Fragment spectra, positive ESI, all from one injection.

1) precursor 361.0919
<123.0441, 171> (C7H7O2+);<251.0709, 194> (C16H11O3+);<253.0859, 74> (C16H13O3+);<263.0722, 84>;<269.0818, 386> (C16H13O4+ (C2H4O4 lost));<279.0656, 828> (C17H11O4+ (CH6O4 lost));<280.0703, 72>;<281.0812, 339> (C17H13O4+ (CH4O4 lost));<297.0763, 711> (C17H13O5+ (CH2O2 + H2O lost));<299.0916, 79> (C17H15O5+ (CH2O3 lost));<307.0591, 325>;<325.0709, 999> (C18H13O6+ (2 H2O lost));<326.0731, 118>;<343.0789, 93>
Call: The ion is C18H17O8+. Estimated probability 0.99. Retention 0.7 min.

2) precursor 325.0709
<57.0111, 42>;<79.9668, 40>;<251.0698, 100> (C16H11O3+ (C2H2O3 lost));<269.0806, 83> (C16H13O4+ (C2O2 lost));<279.0650, 467> (C17H11O4+ (CH2O2 lost));<280.0698, 44>;<295.0589, 93>;<297.0755, 199> (C17H13O5+ (CO lost));<307.0602, 532> (C18H11O5+ (H2O lost));<308.0634, 64>;<325.0710, 999> (precursor)
Call: The ion is C18H13O6+. Estimated probability 1.00. Co-elutes with scan 1, which gives this ion as a fragment: possibly formed in the source. Retention 0.7 min.

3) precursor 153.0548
<65.0389, 56> (C5H5+ (C3H4O3 lost));<79.0545, 999> (C6H7+ (C2H2O3 lost));<81.0701, 53> (C6H9+ (C2O3 lost));<83.0493, 488> (C5H7O+ (C3H2O2 lost));<93.0339, 123> (C6H5O+ (C2H4O2 lost));<97.0651, 136> (C6H9O+ (C2O2 lost));<107.0492, 626> (C7H7O+ (CH2O2 lost));<107.0856, 270>;<111.0442, 45> (C6H7O2+ (C2H2O lost));<111.9685, 46>;<124.0756, 120>;<125.0599, 97> (C7H9O2+ (CO lost));<135.0806, 52>;<153.0546, 216> (precursor)
Call: Likely formula C8H8O3 ([M+H]+, ion C8H9O3+). Estimated probability 0.91. Retention 0.8 min.
Ranked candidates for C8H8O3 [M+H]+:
  6,8a-dihydro-4aH-pyrano[3,2-b]pyran-2-one, O=C1C=CC2OCC=CC2O1, p=6%
  CC1OC1C=C1C=CC(=O)O1 (in silico), p=6%
  5-[(E)-4-hydroxybut-2-enylidene]furan-2-one, O=C1C=CC(=CC=CCO)O1, p=3%
  other, p=85%

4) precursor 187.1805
<55.9428, 41>;<57.0704, 81> (C4H9+);<85.0650, 109> (C5H9O+);<86.0966, 999> (C5H12N+);<103.1229, 100> (C5H15N2+ (C5H8O lost));<114.0910, 57> (C6H12NO+ (C4H11N lost));<118.0651, 170>;<128.1072, 50> (C7H14NO+ (C3H9N lost));<144.0804, 124>;<146.0602, 708>;<170.0593, 76>;<170.1539, 391> (C10H20NO+ (NH3 lost));<187.1805, 548> (precursor)
Call: Likely formula C10H22N2O ([M+H]+, ion C10H23N2O+). Estimated probability 0.99. Retention 0.9 min.
Ranked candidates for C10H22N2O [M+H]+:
  C5:0 Cadaverine, CCCCC(=O)NCCCCCN (in silico), p=8%
  N-(5-aminopentyl)-3-methylbutanamide, CC(C)CC(=O)NCCCCCN (in silico), p=4%
  other, p=88%

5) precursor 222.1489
<55.0549, 80> (C4H7+);<101.0603, 61> (C5H9O2+);<122.0962, 346> (C8H12N+);<181.0661, 62>;<188.8425, 63>;<222.1491, 999> (precursor)
Call: The ion is C13H20NO2+. Estimated probability 0.98. Retention 1.1 min.

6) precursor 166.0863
<84.9598, 283>;<93.0699, 101> (C7H9+ (C2H3NO2 lost));<95.0857, 102> (C7H11+ (C2HNO2 lost));<102.9703, 87>;<110.0964, 69> (C7H12N+ (C2O2 lost));<138.0915, 999> (C8H12NO+ (CO lost));<139.0952, 44>;<142.9670, 154>;<166.0863, 813> (precursor)
Call: The ion is C9H12NO2+. Estimated probability 0.99. Retention 1.6 min.

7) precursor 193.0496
<58.0656, 269>;<84.9597, 186>;<123.0441, 999> (C7H7O2+ (C3H2O2 lost));<133.0644, 75>;<133.1013, 66>;<135.0439, 937> (C8H7O2+ (C2H2O2 lost));<138.0020, 66>;<147.0445, 319> (C9H7O2+ (CH2O2 lost));<155.0544, 70>;<165.0544, 183> (C9H9O3+ (CO lost));<193.0503, 434> (precursor)
Call: Likely formula C10H8O4 ([M+H]+, ion C10H9O4+). Estimated probability 0.89. Retention 1.7 min.

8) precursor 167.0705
<83.0493, 402> (C5H7O+ (C4H4O2 lost));<84.9599, 517>;<91.0542, 112> (C7H7+ (C2H4O3 lost));<93.0700, 999> (C7H9+ (C2H2O3 lost));<95.0855, 126> (C7H11+ (C2O3 lost));<102.9705, 130>;<116.8693, 50>;<116.9662, 70>;<121.0649, 631> (C8H9O+ (CH2O2 lost));<122.0682, 57>;<149.0234, 68>;<167.0703, 253> (precursor)
Call: The ion is C9H11O3+. Estimated probability 0.98. Retention 1.7 min.
Ranked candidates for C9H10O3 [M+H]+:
  3-phenyllactic acid, O=C(O)C(O)Cc1ccccc1, p=4%
  2-(4-hydroxyphenyl)propionic acid, CC(C(=O)O)c1ccc(O)cc1, p=4%
  2-(4-methylphenoxy)acetic acid, Cc1ccc(OCC(=O)O)cc1, p=4%
  other, p=88%

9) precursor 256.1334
<107.0492, 999> (C7H7O+);<140.0679, 62>;<145.0649, 435> (C10H9O+);<148.0758, 51> (C9H10NO+);<239.1069, 327> (C16H15O2+ (NH3 lost));<256.1334, 712> (precursor)
Call: The ion is C16H18NO2+. Estimated probability 1.00. Retention 2.0 min.

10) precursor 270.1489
<107.0491, 510> (C7H7O+);<145.0650, 171> (C10H9O+);<190.1003, 40>;<216.0631, 48>;<239.1068, 150> (C16H15O2+ (CH5N lost));<270.1488, 999> (precursor)
Call: The ion is C17H20NO2+. Estimated probability 1.00. Retention 2.1 min.

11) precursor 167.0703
<83.0493, 426>;<84.9598, 69>;<91.0543, 127> (C7H7+ (C2H4O3 lost));<93.0335, 46>;<93.0699, 999> (C7H9+ (C2H2O3 lost));<94.0415, 46>;<94.0733, 46>;<95.0493, 43> (C6H7O+ (C3H4O2 lost));<121.0648, 758> (C8H9O+ (CH2O2 lost));<167.0703, 207> (precursor)
Call: Level 3: related to the [M+H]+ ion of 2-Hydroxyphenylacetic acid, O=C(O)Cc1ccccc1O, with +CH2 (+14.0157 Da). Ion C9H11O3+, neutral C9H10O3. Most simply one more CH2 (methylated form or homolog), position undetermined. Treat the relationship as a lead only. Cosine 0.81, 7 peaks. Retention 2.3 min.

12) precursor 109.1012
<55.0548, 69> (C4H7+ (C4H6 lost));<67.0546, 919> (C5H7+ (C3H6 lost));<79.0544, 37> (C6H7+ (C2H6 lost));<81.0701, 293> (C6H9+ (C2H4 lost));<107.0856, 46>;<109.1012, 999> (precursor)
Call: The ion is C8H13+. Estimated probability 1.00. Retention 2.3 min.

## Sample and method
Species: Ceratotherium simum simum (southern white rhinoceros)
MS platform: Q Exactive
Sample metadata: method: C18 reverse phase, positive ESI, Q Exactive; sex: male; health: healthy; material: feces; extract: methanol-water (1:1)
Study: SD Zoo - Rhino fecal samples 2019
Accession: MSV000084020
